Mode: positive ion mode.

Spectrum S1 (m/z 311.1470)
strong (>30%): 311.1467 [C14H24NaO6+ (precursor)]
medium (5-30%): 93.0700 [C7H9+] 95.0492 [C6H7O+] 99.0441 [C5H7O2+] 99.0803 [C6H11O+] 107.0855 [C8H11+] 123.0807 125.0598 [C7H9O2+] 125.0963 [C8H13O+] 127.0752 [C7H11O2+] 135.0805 [C9H11O+] 137.0962 [C9H13O+] 163.1119 [C11H15O+] 181.1227 [C11H17O2+] 249.1461 [C13H22NaO3+ loss of CH2O3] 275.1643 293.1367 [C14H22NaO5+ loss of H2O] 293.1742
Call: C14H24NaO6+; most likely C14H24O6 as [M+Na]+. No structure assigned. Retention time: 2.5 min.

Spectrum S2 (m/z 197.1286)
strong (>30%): 109.1013 [C8H13+ loss of C2H4N2O2] 137.0600 [C8H9O2+ loss of C2H8N2] 137.0963 [C9H13O+ loss of CH4N2O] 154.1228 [C9H16NO+ loss of HNCO]
medium (5-30%): 56.0500 [C3H6N+] 67.0546 [C5H7+] 91.0544 [C7H7+] 93.0700 [C7H9+] 95.0857 [C7H11+] 109.0649 [C7H9O+ loss of C3H8N2O] 119.0858 [C9H11+ loss of CH6N2O2] 133.1014 151.0391 151.0758 [C9H11O2+ loss of CH6N2] 151.1119 165.0551 179.1068 197.1312
Call: Ion formula probably C10H17N2O2+. Retention time: 2.5 min.

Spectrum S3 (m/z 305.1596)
strong (>30%): 121.1012 [C9H13+] 131.0855 [C10H11+] 149.0962 [C10H13O+] 167.1068 [C10H15O2+]
medium (5-30%): 57.0340 [C3H5O+] 67.0547 [C5H7+] 71.0495 [C4H7O+] 79.0545 [C6H7+] 81.0699 [C6H9+] 83.0494 [C5H7O+] 87.0443 [C4H7O2+] 93.0699 [C7H9+] 107.0858 [C8H11+] 119.0859 [C9H11+] 139.1120 [C9H15O+] 177.0910 [C11H13O2+] 185.1178 [C10H17O3+] 195.1026 [C11H15O3+]
Call: C14H25O7+; most likely C14H24O7 as [M+H]+. No structure assigned. Retention time: 2.5 min.

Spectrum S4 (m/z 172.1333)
strong (>30%): 56.0500 [C3H6N+] 109.1013 [C8H13+ loss of CH5NO2] 154.1228 [C9H16NO+ loss of H2O] 172.1333 [C9H18NO2+ (precursor)]
medium (5-30%): 67.0546 [C5H7+] 69.0703 [C5H9+] 91.0543 [C7H7+ loss of C2H11NO2] 93.0700 [C7H9+ loss of C2H9NO2] 95.0856 [C7H11+ loss of C2H7NO2] 119.0856 [C9H11+ loss of 2 H2O + NH3] 136.1122 [C9H14N+ loss of 2 H2O] 137.0962 [C9H13O+ loss of H2O + NH3]
weak (<5%): 70.0655 71.0495 81.0701 111.0805 111.1169 [C8H15+ loss of CH3NO2] 144.1102
Call: C9H18NO2+; most likely C9H17NO2 as [M+H]+. No structure assigned. Retention time: 2.5 min.

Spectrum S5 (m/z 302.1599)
strong (>30%): 86.0967 249.1129 [C14H17O4+ loss of 2 H2O + NH3] 267.1229 [C14H19O5+ loss of H2O + NH3]
medium (5-30%): 93.0700 [C7H9+] 99.0441 [C5H7O2+] 101.0603 [C5H9O2+] 125.0598 [C7H9O2+] 139.0760 [C8H11O2+] 167.0711 [C9H11O3+] 179.1073 [C11H15O2+] 203.1078 [C13H15O2+ loss of CH9NO4] 207.1008 221.1178 [C13H17O3+ loss of CH7NO3] 231.1015 [C14H15O3+ loss of H9NO3] 231.1389 239.1285 [C13H19O4+ loss of CH5NO2] 256.1920 285.1345 [C14H21O6+ loss of NH3]
Call: Ion formula C14H24NO6+; adduct and structure open. Retention time: 2.5 min.

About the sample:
Organism or sample type: Homo sapiens
Mass spectrometer: Q Exactive
Sample: material: skin swab
Dataset: Pharm vs Control Skin study
Accession: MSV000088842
